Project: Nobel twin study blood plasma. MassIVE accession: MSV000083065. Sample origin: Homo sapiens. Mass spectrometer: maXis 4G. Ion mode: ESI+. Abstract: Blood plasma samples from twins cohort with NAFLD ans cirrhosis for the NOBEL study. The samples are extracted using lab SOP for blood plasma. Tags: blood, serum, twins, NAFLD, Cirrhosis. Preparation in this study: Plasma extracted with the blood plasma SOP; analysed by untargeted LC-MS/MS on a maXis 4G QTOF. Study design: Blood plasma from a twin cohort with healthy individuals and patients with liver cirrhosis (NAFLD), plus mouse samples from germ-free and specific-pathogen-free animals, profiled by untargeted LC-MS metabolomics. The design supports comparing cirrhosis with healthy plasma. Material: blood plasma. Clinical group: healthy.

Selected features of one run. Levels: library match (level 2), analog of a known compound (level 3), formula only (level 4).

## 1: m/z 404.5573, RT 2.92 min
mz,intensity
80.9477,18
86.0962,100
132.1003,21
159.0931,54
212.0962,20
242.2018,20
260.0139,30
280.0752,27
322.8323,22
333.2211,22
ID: No confident match or formula.

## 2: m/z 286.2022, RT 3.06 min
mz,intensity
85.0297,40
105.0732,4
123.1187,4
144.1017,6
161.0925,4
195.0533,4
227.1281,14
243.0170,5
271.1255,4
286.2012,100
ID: Lipid: CAR 8:1 (C15H27NO4, [M+H]+). Double-bond position and branching are not determined.
Peaks: 286.2012 = precursor; 227.1281 = C12H19O4+; 144.1017 = C7H14NO2+; 85.0297 = C4H5O2+

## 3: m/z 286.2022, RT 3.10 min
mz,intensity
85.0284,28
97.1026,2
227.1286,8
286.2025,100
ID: Ion formula C15H28NO4+; adduct and structure open. Likely class: Fatty Acyls.
Peaks: 286.2025 = precursor; 227.1286 = C12H19O4+; 97.1026 = C7H13+; 85.0284 = C4H5O2+

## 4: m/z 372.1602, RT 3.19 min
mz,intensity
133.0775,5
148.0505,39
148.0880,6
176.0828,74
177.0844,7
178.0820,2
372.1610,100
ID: Tentative: Trazodone (C19H22ClN5O, [M+H]+), O=c1n(CCCN2CCN(c3cccc(Cl)c3)CC2)nc2ccccn12, or a close isomer.
Peaks: 372.1610 = precursor; 176.0828 = C9H10N3O+; 148.0880 = C8H10N3+; 148.0505 = C7H6N3O+

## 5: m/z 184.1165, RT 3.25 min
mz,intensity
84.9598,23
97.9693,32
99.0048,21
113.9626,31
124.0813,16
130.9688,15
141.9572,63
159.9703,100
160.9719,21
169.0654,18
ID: Unknown.

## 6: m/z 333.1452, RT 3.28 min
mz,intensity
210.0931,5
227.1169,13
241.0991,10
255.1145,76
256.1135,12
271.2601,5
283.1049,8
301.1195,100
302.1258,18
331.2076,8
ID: C17H21N2O5+; most likely C17H20N2O5 as [M+H]+. No structure assigned.
Peaks: 301.1195 = C16H17N2O4+; 255.1145 = C15H15N2O2+; 241.0991 = C14H13N2O2+; 227.1169 = C11H17NO4+•; 210.0931 = C14H12NO+

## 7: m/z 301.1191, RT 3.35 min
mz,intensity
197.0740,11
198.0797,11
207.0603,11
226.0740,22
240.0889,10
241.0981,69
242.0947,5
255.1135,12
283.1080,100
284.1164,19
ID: Ion formula C16H17N2O4+; adduct and structure open.
Peaks: 284.1164 = C16H16N2O3+•; 283.1080 = C16H15N2O3+; 255.1135 = C15H15N2O2+; 241.0981 = C14H13N2O2+; 240.0889 = C14H12N2O2+•; 226.0740 = C13H10N2O2+•; 198.0797 = C12H10N2O+•

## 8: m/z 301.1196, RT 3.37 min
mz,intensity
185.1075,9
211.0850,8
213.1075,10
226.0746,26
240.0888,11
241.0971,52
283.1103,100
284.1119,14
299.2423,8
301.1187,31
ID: Ion formula C16H17N2O4+; adduct and structure open.
Peaks: 301.1187 = precursor; 283.1103 = C16H15N2O3+; 241.0971 = C14H13N2O2+; 240.0888 = C14H12N2O2+•; 226.0746 = C13H10N2O2+•; 185.1075 = C12H13N2+

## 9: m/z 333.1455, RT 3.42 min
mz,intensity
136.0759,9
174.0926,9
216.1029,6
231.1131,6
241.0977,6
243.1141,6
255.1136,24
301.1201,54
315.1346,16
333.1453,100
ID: Tentative composition C17H21N2O5+.
Peaks: 333.1453 = precursor; 315.1346 = C17H19N2O4+; 301.1201 = C16H17N2O4+; 255.1136 = C15H15N2O2+; 243.1141 = C14H15N2O2+; 241.0977 = C14H13N2O2+; 231.1131 = C13H15N2O2+; 216.1029 = C13H14NO2+; 174.0926 = C11H12NO+; 136.0759 = C8H10NO+

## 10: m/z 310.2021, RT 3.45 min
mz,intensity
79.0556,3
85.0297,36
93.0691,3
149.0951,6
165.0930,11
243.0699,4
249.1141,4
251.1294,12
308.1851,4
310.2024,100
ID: Ion formula C17H28NO4+; adduct and structure open. Likely class: Fatty Acyls.
Peaks: 310.2024 = precursor; 251.1294 = C14H19O4+; 93.0691 = C7H9+; 85.0297 = C4H5O2+; 79.0556 = C6H7+

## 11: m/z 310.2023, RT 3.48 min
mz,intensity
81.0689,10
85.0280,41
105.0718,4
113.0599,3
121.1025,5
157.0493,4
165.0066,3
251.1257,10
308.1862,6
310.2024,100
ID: Ion formula C17H28NO4+; adduct and structure open.
Peaks: 310.2024 = precursor; 157.0493 = C7H9O4+; 121.1025 = C9H13+; 113.0599 = C6H9O2+; 85.0280 = C4H5O2+

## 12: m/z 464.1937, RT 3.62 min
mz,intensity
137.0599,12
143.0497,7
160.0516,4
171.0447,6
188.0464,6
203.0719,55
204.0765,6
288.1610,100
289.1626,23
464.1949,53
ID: C23H30NO9+; most likely C23H29NO9 as [M+H]+. No structure assigned. Likely class: Organooxygen compounds.
Possible structures for C23H29NO9 [M+H]+ (probability): COc1cc(C=CC=CC(=O)N2CCCCC2)ccc1OC1OC(C(=O)O)C(O)C(O)C1O (in silico): 21%; COc1ccc(C=CC=CC(=O)N2CCCCC2)cc1OC1OC(C(=O)O)C(O)C(O)C1O (in silico): 3%; other: 76%
Peaks: 464.1949 = precursor; 288.1610 = C17H22NO3+; 203.0719 = C12H11O3+; 171.0447 = C11H7O2+; 143.0497 = C10H7O+; 137.0599 = C8H9O2+

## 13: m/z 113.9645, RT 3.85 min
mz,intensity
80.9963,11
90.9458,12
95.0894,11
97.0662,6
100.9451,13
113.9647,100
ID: No annotation.

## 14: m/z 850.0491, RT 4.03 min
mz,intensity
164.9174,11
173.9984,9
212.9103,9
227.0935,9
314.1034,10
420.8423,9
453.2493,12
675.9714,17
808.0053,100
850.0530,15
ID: Not annotated.

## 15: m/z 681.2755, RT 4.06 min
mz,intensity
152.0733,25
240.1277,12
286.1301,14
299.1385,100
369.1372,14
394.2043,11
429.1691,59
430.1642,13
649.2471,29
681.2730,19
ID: No confident match or formula.

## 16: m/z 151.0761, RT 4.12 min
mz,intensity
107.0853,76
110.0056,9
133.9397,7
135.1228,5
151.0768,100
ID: C9H11O2+; most likely C9H10O2 as [M+H]+. No structure assigned.
Possible structures for C9H10O2 [M+H]+ (probability): 3,5-dimethylbenzoic acid, Cc1cc(C)cc(C(=O)O)c1: 28%; Hydrocinnamic acid, O=C(O)CCc1ccccc1: 8%; bicyclo[4.2.1]non-7-ene-3,4-dione, O=C1CC2C=CC(CC1=O)C2: 5%; other: 59%
Peaks: 151.0768 = precursor; 107.0853 = C8H11+

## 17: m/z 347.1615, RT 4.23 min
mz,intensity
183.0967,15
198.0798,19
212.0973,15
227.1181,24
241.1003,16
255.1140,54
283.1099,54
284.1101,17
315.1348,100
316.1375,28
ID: C18H23N2O5+; most likely C18H22N2O5 as [M+H]+. No structure assigned.
Peaks: 315.1348 = C17H19N2O4+; 283.1099 = C16H15N2O3+; 255.1140 = C15H15N2O2+; 227.1181 = C14H15N2O+; 198.0798 = C12H10N2O+•

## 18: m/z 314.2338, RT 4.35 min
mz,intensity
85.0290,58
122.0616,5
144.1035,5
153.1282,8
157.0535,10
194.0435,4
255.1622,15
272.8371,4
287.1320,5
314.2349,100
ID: [M+H]+ of CAR 10:1, C17H31NO4 (rule-based lipid annotation).
Peaks: 314.2349 = precursor; 153.1282 = C10H17O+; 85.0290 = C4H5O2+

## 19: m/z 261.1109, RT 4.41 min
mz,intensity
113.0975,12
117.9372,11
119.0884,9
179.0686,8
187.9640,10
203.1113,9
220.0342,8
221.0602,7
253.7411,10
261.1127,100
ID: No confident match or formula.

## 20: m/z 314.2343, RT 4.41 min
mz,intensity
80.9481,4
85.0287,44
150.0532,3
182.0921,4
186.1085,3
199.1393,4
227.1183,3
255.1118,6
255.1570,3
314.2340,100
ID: Ion formula C17H32NO4+; adduct and structure open.
Peaks: 314.2340 = precursor; 85.0287 = C4H5O2+

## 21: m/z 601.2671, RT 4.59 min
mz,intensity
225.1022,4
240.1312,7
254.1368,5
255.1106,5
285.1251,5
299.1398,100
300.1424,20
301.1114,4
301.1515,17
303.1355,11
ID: Ion formula C33H37N4O7+; adduct and structure open.
Peaks: 303.1355 = C16H19N2O4+; 301.1515 = C12H21N4O5+; 299.1398 = C17H19N2O3+; 285.1251 = C16H17N2O3+; 255.1106 = C10H15N4O4+; 225.1022 = C14H13N2O+

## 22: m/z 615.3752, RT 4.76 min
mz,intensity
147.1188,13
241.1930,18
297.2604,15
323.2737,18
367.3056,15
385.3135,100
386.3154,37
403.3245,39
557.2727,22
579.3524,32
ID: Ion formula C32H55O11+; adduct and structure open.
Peaks: 579.3524 = C32H51O9+; 403.3245 = C26H43O3+; 385.3135 = C26H41O2+; 323.2737 = C24H35+; 297.2604 = C22H33+

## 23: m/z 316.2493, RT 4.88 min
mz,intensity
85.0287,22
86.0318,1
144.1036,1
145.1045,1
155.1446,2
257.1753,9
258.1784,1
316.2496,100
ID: Fragments are those of a acylcarnitine. Mass fits CAR 10:0, C17H33NO4, as [M+H]+.
Peaks: 316.2496 = precursor; 257.1753 = C14H25O4+; 155.1446 = C10H19O+; 85.0287 = C4H5O2+

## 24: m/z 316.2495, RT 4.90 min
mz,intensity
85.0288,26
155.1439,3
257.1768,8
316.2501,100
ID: Lipid: CAR 10:0 (C17H33NO4, [M+H]+). The spectrum gives chain length, not branching or attachment site.
Peaks: 316.2501 = precursor; 257.1768 = C14H25O4+; 155.1439 = C10H19O+; 85.0288 = C4H5O2+

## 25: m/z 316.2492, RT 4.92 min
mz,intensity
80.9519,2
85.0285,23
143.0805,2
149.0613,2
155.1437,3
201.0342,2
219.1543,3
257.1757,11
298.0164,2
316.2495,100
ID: Ion formula C17H34NO4+; adduct and structure open. Likely class: Fatty Acyls.
Peaks: 316.2495 = precursor; 257.1757 = C14H25O4+; 155.1437 = C10H19O+; 149.0613 = C9H9O2+; 85.0285 = C4H5O2+

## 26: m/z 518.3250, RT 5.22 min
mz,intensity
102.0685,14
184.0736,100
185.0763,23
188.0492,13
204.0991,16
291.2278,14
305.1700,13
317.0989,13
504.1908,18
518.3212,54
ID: lysophosphatidylcholine; LPC 18:3; C26H48NO7P; [M+H]+.
Peaks: 518.3212 = precursor; 184.0736 = C5H15NO4P+

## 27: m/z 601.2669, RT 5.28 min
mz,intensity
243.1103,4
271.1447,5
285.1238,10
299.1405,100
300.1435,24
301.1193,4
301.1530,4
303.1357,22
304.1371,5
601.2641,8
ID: Ion formula C33H37N4O7+; adduct and structure open.
Peaks: 601.2641 = precursor; 303.1357 = C16H19N2O4+; 301.1193 = C16H17N2O4+; 299.1405 = C17H19N2O3+; 285.1238 = C16H17N2O3+; 271.1447 = C16H19N2O2+; 243.1103 = C9H15N4O4+

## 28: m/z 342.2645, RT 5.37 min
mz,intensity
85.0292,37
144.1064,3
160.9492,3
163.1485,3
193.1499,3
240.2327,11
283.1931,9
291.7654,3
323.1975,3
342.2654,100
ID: Ion formula C19H36NO4+; adduct and structure open.
Peaks: 342.2654 = precursor; 283.1931 = C16H27O4+; 240.2327 = C15H30NO+; 163.1485 = C12H19+; 85.0292 = C4H5O2+

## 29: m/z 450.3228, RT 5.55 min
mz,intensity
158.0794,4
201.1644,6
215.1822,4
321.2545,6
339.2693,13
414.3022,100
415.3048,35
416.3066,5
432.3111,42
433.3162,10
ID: [M+H]+ of Glycoursodeoxycholic acid (C26H43NO5); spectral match. CC(CCC(=O)NCC(=O)O)C1CCC2C3C(O)CC4CC(O)CCC4(C)C3CCC12C.
Peaks: 432.3111 = C26H42NO4+; 414.3022 = C26H40NO3+; 339.2693 = C24H35O+; 201.1644 = C15H21+

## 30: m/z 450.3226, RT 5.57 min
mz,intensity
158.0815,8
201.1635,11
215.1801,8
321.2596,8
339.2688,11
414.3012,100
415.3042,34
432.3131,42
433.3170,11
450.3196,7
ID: [M+H]+ of C26H43NO5: Glycoursodeoxycholic acid, CC(CCC(=O)NCC(=O)O)C1CCC2C3C(O)CC4CC(O)CCC4(C)C3CCC12C, or an isomer much like it. Likely class: Steroids and steroid derivatives.
Peaks: 450.3196 = precursor; 432.3131 = C26H42NO4+; 414.3012 = C26H40NO3+; 339.2688 = C24H35O+; 321.2596 = C24H33+; 215.1801 = C16H23+; 201.1635 = C15H21+; 158.0815 = C7H12NO3+

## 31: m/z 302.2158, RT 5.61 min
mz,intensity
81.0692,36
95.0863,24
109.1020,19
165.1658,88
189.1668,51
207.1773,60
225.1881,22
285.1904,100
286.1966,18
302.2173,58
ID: Ion formula C16H32NO2S+; adduct and structure open.
Peaks: 302.2173 = precursor; 285.1904 = C16H29O2S+; 189.1668 = C11H25S+; 109.1020 = C8H13+; 95.0863 = C7H11+; 81.0692 = C6H9+

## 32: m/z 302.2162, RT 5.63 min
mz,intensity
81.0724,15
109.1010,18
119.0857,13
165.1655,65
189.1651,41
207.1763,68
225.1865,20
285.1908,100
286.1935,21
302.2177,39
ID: Ion formula C16H32NO2S+; adduct and structure open.
Peaks: 302.2177 = precursor; 285.1908 = C16H29O2S+; 225.1865 = C14H25O2+; 207.1763 = C14H23O+; 189.1651 = C14H21+; 119.0857 = C9H11+; 109.1010 = C8H13+

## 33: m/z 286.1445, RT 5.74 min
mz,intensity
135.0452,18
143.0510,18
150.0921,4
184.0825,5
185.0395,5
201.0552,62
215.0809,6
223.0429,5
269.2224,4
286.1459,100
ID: Ion formula C17H20NO3+; adduct and structure open. Likely class: Benzodioxoles.
Peaks: 286.1459 = precursor; 201.0552 = C12H9O3+; 150.0921 = C9H12NO+; 135.0452 = C8H7O2+

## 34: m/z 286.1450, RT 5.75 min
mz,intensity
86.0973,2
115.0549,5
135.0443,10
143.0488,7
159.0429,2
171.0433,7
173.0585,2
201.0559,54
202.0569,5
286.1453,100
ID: C17H19NO3, seen as [M+H]+. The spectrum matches Piperine, O=C(C=CC=Cc1ccc2c(c1)OCO2)N1CCCCC1 (MSI level 2).
Peaks: 286.1453 = precursor; 201.0559 = C12H9O3+ (piece *C(=O)C=CC=Cc1ccc2c(c1)OCO2); 143.0488 = C10H7O+; 135.0443 = C8H7O2+; 115.0549 = C9H7+; 86.0973 = C5H12N+ (piece *N1CCCCC1)

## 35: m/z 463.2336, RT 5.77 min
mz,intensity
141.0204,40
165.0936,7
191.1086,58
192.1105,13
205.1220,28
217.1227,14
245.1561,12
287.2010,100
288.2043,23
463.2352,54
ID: Ion formula C25H35O8+; adduct and structure open.
Peaks: 463.2352 = precursor; 287.2010 = C19H27O2+; 245.1561 = C16H21O2+; 217.1227 = C14H17O2+; 205.1220 = C13H17O2+

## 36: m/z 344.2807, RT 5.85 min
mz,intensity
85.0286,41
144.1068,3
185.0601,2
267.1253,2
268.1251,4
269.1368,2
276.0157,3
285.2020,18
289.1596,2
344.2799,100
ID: Ion formula C19H38NO4+; adduct and structure open.
Peaks: 344.2799 = precursor; 85.0286 = C4H5O2+

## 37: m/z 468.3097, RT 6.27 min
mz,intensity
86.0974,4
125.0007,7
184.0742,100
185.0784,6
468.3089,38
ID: Ion formula C22H47NO7P+; adduct and structure open.
Peaks: 468.3089 = precursor; 184.0742 = C5H15NO4P+; 125.0007 = C2H6O4P+

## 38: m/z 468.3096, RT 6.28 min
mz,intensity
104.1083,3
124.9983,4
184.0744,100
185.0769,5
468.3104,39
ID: [M+H]+ of LPC 14:0, C22H46NO7P (rule-based lipid annotation).
Peaks: 468.3104 = precursor; 184.0744 = C5H15NO4P+
